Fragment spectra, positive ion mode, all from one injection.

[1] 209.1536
165.1275 100 C11H17O+ loss of C2H4O
209.1537 24 C13H21O2+ precursor
166.1334 21
95.0491 21 C6H7O+
135.0806 16 C9H11O+ loss of C4H10O
109.0661 13
107.0867 12 C8H11+
147.1188 10
186.9681 8
95.0864 8 C7H11+
56.9656 4
191.1449 4
139.0766 4 C8H11O2+ loss of C5H10
151.0403 4
84.9604 4
203.9409 3
109.0589 3
Assignment: Composition C13H21O2+; not identified further. Observed at 197 s.

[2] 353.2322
101.0597 100 C5H9O2+
111.0441 87 C6H7O2+
129.0547 64 C6H9O3+
83.0492 31 C5H7O+
181.0859 26 C10H13O3+
55.0547 25 C4H7+
93.0698 24 C7H9+
71.0858 24 C5H11+
189.1638 24 C14H21+
147.0652 23 C6H11O4+
119.0856 22 C9H11+
317.2104 21 C20H29O3+ loss of 2 H2O
91.0542 18 C7H7+
99.0804 18 C6H11O+
157.1011 17 C12H13+
69.0701 14 C5H9+
173.1325 14 C13H17+
121.0648 12 C8H9O+
185.0962 12 C13H13O+
117.0699 12 C9H9+
105.0698 10 C8H9+
191.1431 10 C13H19O+
133.1013 10 C10H13+
67.0545 9 C5H7+
131.0856 8 C10H11+
79.0543 8 C6H7+
81.0700 7 C6H9+
112.0474 7
Assignment: Composition C20H33O5+; not identified further. Observed at 202 s.

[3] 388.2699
111.0441 100 C6H7O2+
101.0597 90 C5H9O2+
317.2104 83 C20H29O3+ loss of H9NO3
129.0548 68 C6H9O3+
181.0860 50 C10H13O3+
353.2317 49 C20H33O5+ loss of H2O + NH3
335.2210 43 C20H31O4+ loss of 2 H2O + NH3
189.1638 42 C14H21+
147.0671 34
173.1326 25 C13H17+
318.2141 24
119.0857 22 C9H11+
299.1997 22 C20H27O2+ loss of H11NO4
83.0493 20 C5H7O+
55.0547 19 C4H7+
93.0698 17 C7H9+
71.0859 17 C5H11+
191.1435 16 C13H19O+
99.0805 14 C6H11O+
91.0542 14 C7H7+
69.0702 14 C5H9+
147.0821 14
121.0650 13 C8H9O+
157.1013 13 C12H13+
354.2361 13
117.0698 12 C9H9+
185.0962 12 C13H13O+
336.2249 11
Assignment: Composition C20H38NO6+; not identified further. Likely class: Fatty Acyls. Observed at 202 s.

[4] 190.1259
75.0265 100 C3H7S+
142.1228 70 C8H16NO+ loss of CH4S
106.0686 31 C4H12NS+ loss of C5H8O
57.0704 25 C4H9+
105.9630 11
167.9793 10
139.9824 9
143.1263 6
116.9664 5
76.0305 4
Assignment: C9H20NOS+; most likely C9H19NOS as [M+H]+. No structure assigned. Observed at 205 s.

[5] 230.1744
212.1646 100 C12H22NO2+ loss of H2O
166.1590 29 C11H20N+ loss of CH2O2 + H2O
149.1325 25 C11H17+ loss of CH7NO3
109.1025 18
128.1451 13
213.1709 13
215.1131 13
69.0707 12 C5H9+
83.0863 12 C6H11+
171.0594 12
167.1451 10
184.1722 10
67.0550 9 C5H7+
81.0706 9 C6H9+
195.1409 9
93.0708 9 C7H9+
177.1299 8
127.0338 8
137.0981 4
111.0814 4 C7H11O+
194.1565 4
121.1021 4
186.1084 3
127.1130 3
107.0862 3
57.0707 3
213.1525 3
159.1186 3
Assignment: C12H24NO3+; most likely C12H23NO3 as [M+H]+. No structure assigned. Likely class: Fatty Acyls. Observed at 208 s.
Structure candidates for C12H23NO3 [M+H]+, most likely first: 12-amino-12-oxododecanoic acid, NC(=O)CCCCCCCCCCC(=O)O (in silico), p=0.21; none of these, p=0.79

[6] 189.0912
107.0492 100 C7H7O+ loss of C5H6O
189.0911 44 C12H13O2+ precursor
161.0960 43 C11H13O+ loss of CO
105.0336 42 C7H5O+ loss of C5H8O
171.0804 31 C12H11O+ loss of H2O
105.9631 28
133.1014 28 C10H13+ loss of C2O2
91.0542 23 C7H7+ loss of C5H6O2
145.0647 23 C10H9O+ loss of C2H4O
67.0545 20 C5H7+
143.0856 19 C11H11+ loss of CH2O2
105.0699 18 C8H9+ loss of C4H4O2
167.9793 18
95.0491 16 C6H7O+ loss of C6H6O
117.0712 15
133.0666 12
139.9825 12
119.0860 11 C9H11+ loss of C3H2O2
108.0536 10
121.0285 10 C7H5O2+ loss of C5H8
147.0822 8
116.9675 8
55.0187 8 C3H3O+
121.9678 8
167.9650 7
135.0820 6
162.1017 6
172.0860 6
Assignment: Composition C12H13O2+; not identified further. Observed at 214 s.

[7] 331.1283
295.1070 100 C17H15N2O3+ loss of 2 H2O
313.1173 74 C17H17N2O4+ loss of H2O
253.0969 54 C15H13N2O2+ loss of C2H6O3
271.1075 53 C15H15N2O3+ loss of C2H4O2
227.1173 32 C14H15N2O+
269.1323 25
296.1096 25
314.1257 16 C17H18N2O4+•
272.1154 13 C15H16N2O3+•
256.0870 12
254.1022 7
91.0550 4
167.8780 3
Assignment: C17H19N2O5+; most likely C17H18N2O5 as [M+H]+. No structure assigned. Observed at 222 s.
Structure candidates for C17H18N2O5 [M+H]+, most likely first: CC(=O)Nc1cccc(C2C(C(=O)O)=C(C)NC(C)=C2C(=O)O)c1 (in silico), p=0.11; none of these, p=0.89

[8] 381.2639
83.0856 100 C6H11+
175.0964 57 C8H15O4+
111.0804 45 C7H11O+
209.1170 31 C12H17O3+
345.2425 27 C22H33O3+ loss of 2 H2O
119.0869 19
69.0707 18 C5H9+
157.0879 17
55.0550 17 C4H7+
93.0706 15 C7H9+
129.0927 14
189.1664 14
71.0864 13 C5H11+
95.0865 12 C7H11+
95.0499 12 C6H7O+
105.0708 12 C8H9+
91.0549 11 C7H7+
117.0710 11 C9H9+
346.2475 7
131.0871 7
99.0810 7 C6H11O+
327.2356 7
84.0896 7
81.0704 6 C6H9+
107.0864 5 C8H11+
176.1014 5
173.1346 5
79.0549 5 C6H7+
Assignment: Composition C22H37O5+; not identified further. Observed at 228 s.

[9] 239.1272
105.0336 100 C7H5O+
163.0751 90 C10H11O2+ loss of C3H8O2
59.0496 84 C3H7O+
195.0578 15
106.0376 6
57.0342 4 C3H5O+
186.0518 4
164.0807 4
117.0920 4
165.0459 4
172.0542 3
Assignment: C13H19O4+; most likely C13H18O4 as [M+H]+. No structure assigned. Likely class: Benzene and substituted derivatives. Observed at 230 s.
Structure candidates for C13H18O4 [M+H]+, most likely first: 1-(1-hydroxypropan-2-yloxy)propan-2-yl benzoate, CC(CO)OCC(C)OC(=O)c1ccccc1, p=0.05; 3-(3-hydroxypropoxy)propyl benzoate, O=C(OCCCOCCCO)c1ccccc1, p=0.04; 1-(2-hydroxypropoxy)propan-2-yl benzoate, CC(O)COCC(C)OC(=O)c1ccccc1, p=0.03; none of these, p=0.88

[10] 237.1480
181.0860 100 C10H13O3+ loss of C4H8
135.0804 71 C9H11O+
237.1515 11
136.0854 10
182.0920 10
213.9249 4
81.0706 4
Assignment: Composition C14H21O3+; not identified further. Observed at 249 s.

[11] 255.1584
195.1383 100 C12H19O2+ loss of C2H4O2
109.1013 15 C8H13+
196.1415 14
151.1485 11 C11H19+
149.1328 11 C11H17+
139.0757 10 C8H11O2+
57.0704 9 C4H9+
255.1581 8 C14H23O4+ precursor
167.1436 7 C11H19O+ loss of C3H4O3
95.0854 6 C7H11+
232.9326 5
137.0978 5
176.9409 4
125.0977 4
191.1462 4
107.0864 4
250.9416 3
Assignment: Composition C14H23O4+; not identified further. Observed at 255 s.

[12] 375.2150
375.2143 100 C20H32NaO5+ precursor
85.0292 4 C4H5O2+
359.2224 2
93.0706 1 C7H9+
357.2066 1
95.0866 1 C7H11+
136.1116 1
118.9315 1
76.9429 1
Assignment: Composition C20H32NaO5+; not identified further. Observed at 256 s.

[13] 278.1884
278.1897 100 C20H24N+ precursor
233.1319 41 C18H17+ loss of C2H7N
91.0551 39 C7H7+
105.0701 35 C8H9+
117.0702 27 C9H9+
149.0235 25
191.0886 16
95.0863 10 C7H11+
234.1392 10 C18H18+•
84.0814 9 C5H10N+
218.1117 6
81.0706 6 C6H9+
155.0867 5 C12H11+
205.1031 5
57.0708 5 C4H9+
213.9254 4
107.0862 4 C8H11+
129.0713 3
172.9546 3
153.0973 3
69.0706 3 C5H9+
109.1024 3 C8H13+
219.0583 3
159.8523 3
67.0549 3 C5H7+
80.9486 3
68.0850 2
66.0253 2
Assignment: Composition C20H24N+; not identified further. Likely class: Dibenzocycloheptenes. Observed at 258 s.

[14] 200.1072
200.1072 100 C13H14NO+ precursor
109.0523 22 C6H7NO+•
108.0444 10 C6H6NO+ loss of C7H8
106.0652 8 C7H8N+ loss of C6H6O
107.0735 3 C7H9N+•
110.0556 2
185.0836 1
183.0808 1
Assignment: C13H14NO+; most likely C13H13NO as [M+H]+. No structure assigned. Likely class: Benzene and substituted derivatives. Observed at 262 s.

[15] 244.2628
244.2633 100 C15H34NO+ precursor
62.0605 28 C2H8NO+
57.0704 25 C4H9+
71.0858 17 C5H11+
85.1020 9 C6H13+
81.0704 3 C6H9+
69.0707 2 C5H9+
86.0702 2
226.1821 2
144.1266 2
95.0866 2 C7H11+
85.0975 1
59.0033 1
Assignment: C15H34NO+; most likely C15H33NO as [M+H]+. No structure assigned. Observed at 265 s.
Structure candidates for C15H33NO [M+H]+, most likely first: 2-(tridecan-2-ylamino)ethanol, CCCCCCCCCCCC(C)NCCO, p=0.15; none of these, p=0.85

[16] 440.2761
184.0735 100 C5H15NO4P+
104.1070 96 C5H14NO+
86.0966 18 C5H12N+
440.2774 17 C20H43NO7P+ precursor
189.1640 13 C14H21+
422.2662 7 C20H41NO6P+ loss of H2O
105.0701 7 C8H9+
185.0773 6
60.0813 6 C3H10N+
125.0001 6 C2H6O4P+
119.0856 6 C9H11+
105.1104 5
257.2148 4
133.1031 4
184.0507 3
Assignment: Lipid: LPC 12:0 (C20H42NO7P, [M+H]+). Branching and the place of the chain on the backbone are not determined. Observed at 266 s.

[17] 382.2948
85.0285 100 C4H5O2+
382.2950 88 C22H40NO4+ precursor
69.0702 62 C5H9+
60.0812 26 C3H10N+
123.1168 21 C9H15+
109.1012 21 C8H13+
83.0856 7 C6H11+
97.1012 7 C7H13+
95.0855 6 C7H11+
81.0700 6 C6H9+
144.1019 6 C7H14NO2+
139.1121 5
153.1274 5
86.0317 5
255.1583 4
203.1798 4 C15H23+
70.0736 4
241.1432 4
55.0547 4 C4H7+
111.1169 3 C8H15+
147.1167 3 C11H15+
121.1014 3 C9H13+
Assignment: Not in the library, but it fragments like CAR 18:2 offset by -42.0470 = -C3H6. Likely C22H39NO4, observed as [M+H]+. Reads as C3H6 fewer (shorter chain). The formula is firmer than the structure. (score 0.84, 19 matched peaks). Observed at 280 s.

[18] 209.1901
209.1900 100 C14H25O+ precursor
153.1274 94 C10H17O+ loss of C4H8
125.0962 52 C8H13O+ loss of C6H12
95.0855 45 C7H11+
135.1170 39 C10H15+ loss of C4H10O
83.0856 26 C6H11+
107.0856 24 C8H11+
109.1012 23 C8H13+
57.0703 22 C4H9+
85.1013 20 C6H13+
121.1012 14 C9H13+ loss of C5H12O
167.1430 13 C11H19O+ loss of C3H6
154.1308 12
111.0805 11 C7H11O+ loss of C7H14
69.0701 11 C5H9+
191.1794 11 C14H23+ loss of H2O
97.0648 10 C6H9O+
93.0698 8 C7H9+
59.0496 7 C3H7O+
81.0699 7 C6H9+
85.0649 6 C5H9O+
83.0493 6 C5H7O+
136.1204 5
123.1169 5 C9H15+ loss of C5H10O
97.1011 5 C7H13+
55.0547 5 C4H7+
151.1481 5 C11H19+ loss of C3H6O
96.0888 5
Assignment: Composition C14H25O+; not identified further. Observed at 284 s.
Structure candidates for C14H26O2 [M+H-H2O]+, most likely first: 2,4,7,9-Tetramethyl-5-decyne-4,7-diol, CC(C)CC(C)(O)C#CC(C)(O)CC(C)C, p=0.30; none of these, p=0.70

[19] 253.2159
69.0702 100 C5H9+
83.0857 88 C6H11+
57.0704 64 C4H9+
95.0855 58 C7H11+
161.1347 51
71.0858 44 C5H11+
81.0701 42 C6H9+
179.1434 40 C12H19O+ loss of C4H10O
97.1013 36 C7H13+
217.1987 36
193.1952 36 C14H25+ loss of C2H4O2
109.1012 35 C8H13+
235.2093 28
111.1172 28 C8H15+
123.1168 28 C9H15+
147.1170 27
121.1028 27
165.1299 25
135.1171 25 C10H15+
133.1018 25 C10H13+
119.0858 24 C9H11+
97.0649 24 C6H9O+
137.1342 24
115.0767 22
107.0867 20 C8H11+
151.1138 18
237.1887 17
55.0551 17 C4H7+
Assignment: Composition C16H29O2+; not identified further. Observed at 284 s.

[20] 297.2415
135.1170 100 C10H15+
107.0856 47 C8H11+
191.1796 33 C14H23+
209.1936 30
95.0855 30 C7H11+
121.1013 30 C9H13+
83.0856 26 C6H11+
109.1014 25 C8H13+
153.1277 23 C10H17O+
93.0699 21 C7H9+
81.0700 21 C6H9+
149.1327 20 C11H17+
135.0811 19 C9H11O+
57.0704 16 C4H9+
69.0338 16 C4H5O+
136.1203 14
69.0701 12 C5H9+
279.2313 12 C18H31O2+ loss of H2O
119.0872 10
85.1020 10 C6H13+
67.0551 9 C5H7+
111.0817 9 C7H11O+
125.0977 9
55.0551 8 C4H7+
83.0502 8 C5H7O+
122.1063 8
137.1343 8
89.0607 8
Assignment: Composition C18H33O3+; not identified further. Observed at 292 s.

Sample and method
Organism or sample type: Mus musculus
Instrument: Q-Exactive
Study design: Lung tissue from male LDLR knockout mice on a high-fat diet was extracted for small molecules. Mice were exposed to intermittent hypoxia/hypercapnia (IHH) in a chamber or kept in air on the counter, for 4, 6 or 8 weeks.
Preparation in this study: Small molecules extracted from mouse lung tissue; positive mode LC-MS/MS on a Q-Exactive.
Sample metadata: latitude and longitude as deposited: 32.84 N, 117.26 W; material: lung tissue; genotype: LDLR knockout; treatment: air control; medium: high-fat diet; time: 8 weeks; method: positive mode LC-MS/MS, Q-Exactive; setting: On counter
Dataset: Mouse Lung Tissue Extract
Keywords: Mouse, Lung
Repository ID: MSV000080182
